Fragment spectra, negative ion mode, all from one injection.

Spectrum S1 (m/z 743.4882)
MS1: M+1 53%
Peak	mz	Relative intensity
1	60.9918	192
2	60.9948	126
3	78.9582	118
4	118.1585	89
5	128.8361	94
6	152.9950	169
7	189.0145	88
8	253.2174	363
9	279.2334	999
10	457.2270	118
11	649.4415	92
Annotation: Head-group and chain ions give phosphatidylglycerol (or its isomer BMP): PG 16:1_18:2, C40H73O10P, [M-H]-. RT 8.5 min.
Assigned peaks: 253.2174: C16H29O2-; 279.2334: C18H31O2-

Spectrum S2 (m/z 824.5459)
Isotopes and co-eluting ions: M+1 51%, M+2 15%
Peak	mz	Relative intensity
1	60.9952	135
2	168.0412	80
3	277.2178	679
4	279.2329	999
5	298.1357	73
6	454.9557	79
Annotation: Likely formula C44H78NO8P ([M+HCOO]-, ion C45H79NO10P-). Class: Glycerophospholipids. RT 8.7 min.
Assigned peaks: 277.2178: C18H29O2-; 279.2329: C18H31O2-

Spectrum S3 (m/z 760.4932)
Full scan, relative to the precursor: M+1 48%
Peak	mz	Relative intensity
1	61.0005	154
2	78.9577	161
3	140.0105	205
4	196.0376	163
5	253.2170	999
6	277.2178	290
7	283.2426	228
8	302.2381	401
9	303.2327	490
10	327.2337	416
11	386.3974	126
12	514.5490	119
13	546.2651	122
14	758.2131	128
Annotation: Lipid: PE 38:7 (C43H72NO8P, [M-H]-). RT 8.7 min.
Assigned peaks: 196.0376: C9H8O5-•; 277.2178: C18H29O2-; 327.2337: C22H31O2-; 546.2651: C29H41NO7P-

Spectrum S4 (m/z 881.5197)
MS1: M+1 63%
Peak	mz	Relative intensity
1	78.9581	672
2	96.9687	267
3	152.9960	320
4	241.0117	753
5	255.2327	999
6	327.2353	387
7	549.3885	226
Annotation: Head-group and chain ions give phosphatidylinositol: PI 16:0_22:6, C47H79O13P, [M-H]-. Double-bond positions are not determined. RT 8.9 min.
Assigned peaks: 152.9960: C3H6O5P-; 327.2353: C22H31O2-

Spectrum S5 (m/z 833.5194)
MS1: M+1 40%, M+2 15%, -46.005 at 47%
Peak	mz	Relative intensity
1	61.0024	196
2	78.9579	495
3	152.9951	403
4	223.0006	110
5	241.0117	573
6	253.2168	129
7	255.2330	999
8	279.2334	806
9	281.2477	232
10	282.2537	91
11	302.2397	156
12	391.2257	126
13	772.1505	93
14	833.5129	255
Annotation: Level 3: PI 16:0_18:2 | C43H79O13P | [M-H]-. Double-bond positions are not determined. RT 9.1 min.
Assigned peaks: 255.2330: C16H31O2-; 279.2334: C18H31O2-; 391.2257: C19H36O6P-; 833.5129: C43H78O13P- (precursor)

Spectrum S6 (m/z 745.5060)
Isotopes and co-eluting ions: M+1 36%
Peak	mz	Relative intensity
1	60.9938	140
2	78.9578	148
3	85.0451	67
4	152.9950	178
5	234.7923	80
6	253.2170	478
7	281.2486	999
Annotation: [M-H]- of PG 16:1_18:1, C40H75O10P (rule-based lipid annotation). RT 9.1 min.
Assigned peaks: 60.9938: CHO3-; 281.2486: C18H33O2-

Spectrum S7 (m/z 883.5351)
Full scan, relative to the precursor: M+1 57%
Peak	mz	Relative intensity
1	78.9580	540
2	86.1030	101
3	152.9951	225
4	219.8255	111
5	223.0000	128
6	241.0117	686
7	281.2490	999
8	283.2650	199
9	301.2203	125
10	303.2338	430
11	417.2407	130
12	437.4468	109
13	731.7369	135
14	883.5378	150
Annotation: [M-H]- of PI 18:1_20:4, C47H81O13P (rule-based lipid annotation). RT 9.2 min.
Assigned peaks: 281.2490: C18H33O2-; 283.2650: C18H35O2-; 303.2338: C20H31O2-; 883.5378: C47H80O13P- (precursor)

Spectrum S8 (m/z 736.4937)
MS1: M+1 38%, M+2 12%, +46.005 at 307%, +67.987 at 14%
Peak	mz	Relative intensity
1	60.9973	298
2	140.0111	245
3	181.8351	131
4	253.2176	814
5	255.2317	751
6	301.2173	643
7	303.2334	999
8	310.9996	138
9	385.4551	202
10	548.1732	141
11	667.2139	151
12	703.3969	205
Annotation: Lipid: PE 16:1_20:4 (C41H72NO8P, [M-H]-). RT 9.2 min.
Assigned peaks: 140.0111: C6H4O4-•; 253.2176: C16H29O2-; 301.2173: C20H29O2-; 303.2334: C20H31O2-

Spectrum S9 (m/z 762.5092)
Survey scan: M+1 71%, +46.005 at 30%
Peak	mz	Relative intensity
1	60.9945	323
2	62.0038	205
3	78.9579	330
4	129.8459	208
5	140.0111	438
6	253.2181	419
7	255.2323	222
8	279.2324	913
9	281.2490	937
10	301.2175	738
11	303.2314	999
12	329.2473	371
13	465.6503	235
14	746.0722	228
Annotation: Fragments are those of a phosphatidylethanolamine. Mass fits PE 18:1_20:5, C43H74NO8P, as [M-H]-. RT 9.4 min.
Assigned peaks: 62.0038: C4N-; 140.0111: C6H4O4-•; 253.2181: C16H29O2-; 281.2490: C18H33O2-; 301.2175: C20H29O2-

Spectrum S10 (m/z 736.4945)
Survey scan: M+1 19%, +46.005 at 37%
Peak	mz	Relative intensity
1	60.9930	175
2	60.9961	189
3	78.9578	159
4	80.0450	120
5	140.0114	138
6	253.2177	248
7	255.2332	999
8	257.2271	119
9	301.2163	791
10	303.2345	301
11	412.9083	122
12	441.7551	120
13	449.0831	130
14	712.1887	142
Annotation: phosphatidylethanolamine; PE 16:1_20:4; C41H72NO8P; [M-H]-. Chain lengths come from the fragments; sn-positions and double-bond positions are open. RT 9.5 min.
Assigned peaks: 60.9930: CHO3-; 140.0114: C2H7NO4P-; 253.2177: C16H29O2-; 255.2332: C16H31O2-; 303.2345: C20H31O2-

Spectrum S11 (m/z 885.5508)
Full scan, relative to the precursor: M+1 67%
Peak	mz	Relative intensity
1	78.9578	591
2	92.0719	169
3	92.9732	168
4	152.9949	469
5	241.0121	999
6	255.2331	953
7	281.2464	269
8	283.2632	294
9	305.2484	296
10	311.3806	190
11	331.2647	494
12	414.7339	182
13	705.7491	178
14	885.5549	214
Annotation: Head-group and chain ions give phosphatidylinositol: PI 16:0_22:4, C47H83O13P, [M-H]-. RT 9.6 min.
Assigned peaks: 241.0121: C6H10O8P-; 255.2331: C16H31O2-; 331.2647: C22H35O2-; 885.5549: C47H82O13P- (precursor)

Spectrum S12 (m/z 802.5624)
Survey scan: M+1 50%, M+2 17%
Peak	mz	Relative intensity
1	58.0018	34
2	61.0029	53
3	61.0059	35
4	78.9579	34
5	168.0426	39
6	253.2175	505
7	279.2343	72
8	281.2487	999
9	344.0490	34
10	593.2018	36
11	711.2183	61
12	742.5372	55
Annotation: Level 3: PC 16:1_18:1 | C42H80NO8P | [M+HCOO]-. Double-bond positions are not determined. RT 9.7 min.
Assigned peaks: 253.2175: C16H29O2-; 279.2343: C18H31O2-; 281.2487: C18H33O2-

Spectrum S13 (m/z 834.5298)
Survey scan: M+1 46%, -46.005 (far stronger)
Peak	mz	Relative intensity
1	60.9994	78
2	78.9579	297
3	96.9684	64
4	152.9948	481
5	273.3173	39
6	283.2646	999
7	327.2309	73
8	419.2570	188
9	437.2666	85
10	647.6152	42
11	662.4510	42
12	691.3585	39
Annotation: Ion formula C46H77NO10P-; adduct and structure open. Class: Glycerophospholipids. This ion alone may not settle the call. RT 9.7 min.
Assigned peaks: 283.2646: C18H35O2-; 327.2309: C15H36O5P-; 419.2570: C21H40O6P-

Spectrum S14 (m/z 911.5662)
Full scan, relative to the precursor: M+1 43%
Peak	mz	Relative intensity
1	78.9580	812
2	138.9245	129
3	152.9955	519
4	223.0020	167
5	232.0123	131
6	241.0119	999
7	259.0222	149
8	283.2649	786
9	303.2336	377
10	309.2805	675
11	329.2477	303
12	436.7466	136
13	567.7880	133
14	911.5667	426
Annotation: Lipid: PI 40:5 (C49H85O13P, [M-H]-). RT 9.8 min.
Assigned peaks: 152.9955: C3H6O5P-; 223.0020: C6H8O7P-; 241.0119: C6H10O8P-; 283.2649: C18H35O2-; 303.2336: C20H31O2-; 309.2805: C20H37O2-; 911.5667: C49H84O13P- (precursor)

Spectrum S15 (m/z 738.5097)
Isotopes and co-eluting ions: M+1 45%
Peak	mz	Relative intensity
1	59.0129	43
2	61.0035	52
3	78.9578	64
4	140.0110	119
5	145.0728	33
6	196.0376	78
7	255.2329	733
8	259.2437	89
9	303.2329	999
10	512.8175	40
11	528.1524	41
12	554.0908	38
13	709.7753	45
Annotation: [M-H]- of PE 16:0_20:4, C41H74NO8P (rule-based lipid annotation). RT 9.8 min.
Assigned peaks: 255.2329: C16H31O2-; 259.2437: C19H31-; 303.2329: C20H31O2-

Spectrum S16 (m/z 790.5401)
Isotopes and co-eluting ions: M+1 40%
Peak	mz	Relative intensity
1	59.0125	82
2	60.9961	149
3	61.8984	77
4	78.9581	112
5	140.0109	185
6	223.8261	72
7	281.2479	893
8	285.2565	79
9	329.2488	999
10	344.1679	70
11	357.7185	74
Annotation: Fragments are those of a phosphatidylethanolamine. Mass fits PE 18:1_22:5, C45H78NO8P, as [M-H]-. RT 9.9 min.
Assigned peaks: 329.2488: C22H33O2-; 344.1679: C23H22NO2-

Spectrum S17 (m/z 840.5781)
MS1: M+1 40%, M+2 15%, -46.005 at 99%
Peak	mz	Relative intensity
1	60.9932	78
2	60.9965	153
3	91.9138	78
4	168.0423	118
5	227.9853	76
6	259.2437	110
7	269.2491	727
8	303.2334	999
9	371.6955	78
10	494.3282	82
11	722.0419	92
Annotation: Ion formula C46H83NO10P-; adduct and structure open. Class: Glycerophospholipids. RT 9.9 min.
Assigned peaks: 60.9932: CHO3-; 259.2437: C19H31-; 269.2491: C17H33O2-; 303.2334: C20H31O2-; 494.3282: C24H49NO7P-

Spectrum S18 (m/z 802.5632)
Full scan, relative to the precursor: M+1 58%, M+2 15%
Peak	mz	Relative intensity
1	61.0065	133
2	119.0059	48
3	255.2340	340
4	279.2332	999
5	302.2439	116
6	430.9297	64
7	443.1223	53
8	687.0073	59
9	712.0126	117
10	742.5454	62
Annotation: Lipid: PC 16:0_18:2 (C42H80NO8P, [M+HCOO]-). RT 10.0 min.
Assigned peaks: 255.2340: C16H31O2-; 279.2332: C18H31O2-

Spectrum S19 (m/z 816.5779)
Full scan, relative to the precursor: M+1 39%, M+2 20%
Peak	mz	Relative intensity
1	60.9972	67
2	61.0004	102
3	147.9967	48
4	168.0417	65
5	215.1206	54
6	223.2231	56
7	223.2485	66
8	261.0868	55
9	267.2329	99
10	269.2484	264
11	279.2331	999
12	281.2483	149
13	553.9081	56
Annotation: Best ion formula, uncertain: C44H83NO10P-. RT 10.1 min.
Assigned peaks: 267.2329: C17H31O2-; 279.2331: C18H31O2-

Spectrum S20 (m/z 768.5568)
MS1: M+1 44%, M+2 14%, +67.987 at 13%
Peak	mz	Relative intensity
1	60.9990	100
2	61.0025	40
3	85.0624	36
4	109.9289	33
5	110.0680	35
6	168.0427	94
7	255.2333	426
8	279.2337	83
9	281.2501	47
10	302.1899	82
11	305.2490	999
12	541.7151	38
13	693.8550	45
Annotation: Likely formula C43H80NO8P ([M-H]-, ion C43H79NO8P-). Class: Glycerophospholipids. RT 10.1 min.
Possible structures for C43H80NO8P [M-H]- (probability): PE-NMe2(16:0/20:3(5Z,8Z,11Z)), CCCCCCCCC=CCC=CCC=CCCCC(=O)OC(COC(=O)CCCCCCCCCCCCCCC)COP(=O)(O)OCCN(C)C, p=0.28; PE-NMe2(20:3(8Z,11Z,14Z)/16:0), CCCCCC=CCC=CCC=CCCCCCCC(=O)OCC(COP(=O)(O)OCCN(C)C)OC(=O)CCCCCCCCCCCCCCC, p=0.12; PE-NMe2(18:3(6Z,9Z,12Z)/18:0), CCCCCC=CCC=CCC=CCCCCC(=O)OCC(COP(=O)(O)OCCN(C)C)OC(=O)CCCCCCCCCCCCCCCCC, p=0.04; not listed, p=0.56
Assigned peaks: 255.2333: C16H31O2-; 279.2337: C18H31O2-; 281.2501: C18H33O2-; 302.1899: C15H29NO3P-; 305.2490: C20H33O2-

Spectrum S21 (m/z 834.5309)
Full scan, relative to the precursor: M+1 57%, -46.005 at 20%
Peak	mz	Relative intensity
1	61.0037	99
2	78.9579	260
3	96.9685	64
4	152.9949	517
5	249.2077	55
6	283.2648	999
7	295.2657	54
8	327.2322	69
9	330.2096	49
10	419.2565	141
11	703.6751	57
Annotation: Ion formula C46H77NO10P-; adduct and structure open. Class: Glycerophospholipids. RT 10.1 min.
Assigned peaks: 249.2077: C13H29O4-; 283.2648: C18H35O2-; 295.2657: C19H35O2-; 327.2322: C15H36O5P-; 330.2096: C20H28NO3-

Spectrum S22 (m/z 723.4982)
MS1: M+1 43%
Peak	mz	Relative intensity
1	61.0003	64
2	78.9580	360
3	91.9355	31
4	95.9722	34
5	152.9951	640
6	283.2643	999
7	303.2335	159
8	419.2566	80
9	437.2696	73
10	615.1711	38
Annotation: Head-group and chain ions give phosphatidic acid: PA 18:0_20:4, C41H73O8P, [M-H]-. RT 10.2 min.
Assigned peaks: 283.2643: C18H35O2-; 303.2335: C20H31O2-; 437.2696: C21H42O7P-

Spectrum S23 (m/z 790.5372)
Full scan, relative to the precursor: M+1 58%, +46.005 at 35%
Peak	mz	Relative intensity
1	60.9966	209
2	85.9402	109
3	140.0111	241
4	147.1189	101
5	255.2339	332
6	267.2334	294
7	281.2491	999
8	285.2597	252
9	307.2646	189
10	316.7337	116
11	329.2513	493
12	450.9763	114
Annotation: Lipid PE 38:3 (C43H80NO8P, [M+Na-2H]-); chains and positions are not fixed. This ion alone may not settle the call. RT 10.2 min.
Assigned peaks: 140.0111: C6H4O4-•; 147.1189: C11H15-; 255.2339: C16H31O2-; 267.2334: C17H31O2-; 281.2491: C18H33O2-; 285.2597: C21H33-; 307.2646: C20H35O2-

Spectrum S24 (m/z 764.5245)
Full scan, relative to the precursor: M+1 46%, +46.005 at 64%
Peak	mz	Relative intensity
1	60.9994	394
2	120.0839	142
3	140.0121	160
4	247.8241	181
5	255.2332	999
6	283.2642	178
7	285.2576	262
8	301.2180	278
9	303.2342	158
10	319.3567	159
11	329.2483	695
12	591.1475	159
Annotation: Head-group and chain ions give phosphatidylethanolamine: PE 16:0_22:5, C43H76NO8P, [M-H]-. Double-bond positions are not determined. RT 10.2 min.
Assigned peaks: 140.0121: C2H7NO4P-; 255.2332: C16H31O2-; 283.2642: C18H35O2-; 301.2180: C20H29O2-; 303.2342: C20H31O2-

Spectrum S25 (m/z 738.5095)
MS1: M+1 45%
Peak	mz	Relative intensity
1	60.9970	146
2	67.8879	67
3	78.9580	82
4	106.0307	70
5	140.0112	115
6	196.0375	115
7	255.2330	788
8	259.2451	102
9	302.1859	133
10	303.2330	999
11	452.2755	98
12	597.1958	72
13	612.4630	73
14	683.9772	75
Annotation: [M-H]- of PE 16:0_20:4, C41H74NO8P (rule-based lipid annotation). RT 10.2 min.
Assigned peaks: 106.0307: C6H4NO-; 140.0112: C6H4O4-•; 196.0375: C9H8O5-•; 255.2330: C16H31O2-; 259.2451: C19H31-; 303.2330: C20H31O2-; 612.4630: C31H67NO8P- loss of C10H6

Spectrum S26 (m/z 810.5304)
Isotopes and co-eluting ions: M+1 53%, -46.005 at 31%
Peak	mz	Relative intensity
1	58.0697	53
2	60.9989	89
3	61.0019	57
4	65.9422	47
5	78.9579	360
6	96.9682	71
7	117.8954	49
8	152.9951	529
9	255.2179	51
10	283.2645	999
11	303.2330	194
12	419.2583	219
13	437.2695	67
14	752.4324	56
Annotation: Ion formula C44H77NO10P-; adduct and structure open. Class: Glycerophospholipids. RT 10.3 min.
Assigned peaks: 283.2645: C18H35O2-; 303.2330: C20H31O2-; 419.2583: C21H40O6P-; 437.2695: C21H42O7P-

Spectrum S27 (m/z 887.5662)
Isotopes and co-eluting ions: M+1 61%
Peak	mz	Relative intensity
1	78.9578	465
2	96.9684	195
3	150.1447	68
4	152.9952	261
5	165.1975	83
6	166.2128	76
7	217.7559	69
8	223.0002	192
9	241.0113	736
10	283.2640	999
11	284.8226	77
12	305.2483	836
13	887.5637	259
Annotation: Fragments are those of a phosphatidylinositol. Mass fits PI 18:0_20:3, C47H85O13P, as [M-H]-. Double-bond positions are not determined. RT 10.3 min.

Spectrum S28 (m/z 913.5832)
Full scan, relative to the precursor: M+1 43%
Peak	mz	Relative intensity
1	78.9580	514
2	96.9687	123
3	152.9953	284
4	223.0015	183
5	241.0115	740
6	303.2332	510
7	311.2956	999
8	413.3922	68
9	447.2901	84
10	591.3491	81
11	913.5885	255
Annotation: PI 20:0_20:4, C49H87O13P, [M-H]-; phosphatidylinositol by its class-specific fragments. RT 10.5 min.
Assigned peaks: 223.0015: C6H8O7P-; 303.2332: C20H31O2-; 311.2956: C20H39O2-; 447.2901: C23H44O6P-; 591.3491: C33H52O7P-; 913.5885: C49H86O13P- (precursor)

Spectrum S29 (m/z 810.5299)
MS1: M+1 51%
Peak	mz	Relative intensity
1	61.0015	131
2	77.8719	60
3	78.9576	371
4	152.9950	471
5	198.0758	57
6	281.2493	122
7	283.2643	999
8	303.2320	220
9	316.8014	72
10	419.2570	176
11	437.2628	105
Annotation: Likely formula C44H78NO10P ([M-H]-, ion C44H77NO10P-). Class: Glycerophospholipids. RT 10.7 min.
Assigned peaks: 281.2493: C18H33O2-; 283.2643: C18H35O2-; 419.2570: C21H40O6P-

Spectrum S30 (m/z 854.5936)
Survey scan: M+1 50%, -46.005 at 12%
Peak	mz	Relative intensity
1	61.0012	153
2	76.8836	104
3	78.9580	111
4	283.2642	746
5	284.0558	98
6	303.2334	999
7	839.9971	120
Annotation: Ion formula C47H85NO10P-; adduct and structure open. Class: Glycerophospholipids. RT 10.9 min.
Assigned peaks: 283.2642: C18H35O2-; 284.0558: C8H15NO8P-; 303.2334: C20H31O2-

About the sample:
Organism or sample type: Mus musculus
Instrument: Thermo Q Exactive HF-X Orbitrap
Strain: C57BL/6J
Genotype: p53 K316P mutant
Extract: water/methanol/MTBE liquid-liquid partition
Material: liver
Method: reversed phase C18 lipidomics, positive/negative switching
Sample: chromatography: Reversed phase; Acquity BEH C18 (100 x 2.1mm, 1.7um)
Dataset: p53 K316P mutation results in increased liver triglyceride levels and increased rates of de novo lipogenesis.
Accession: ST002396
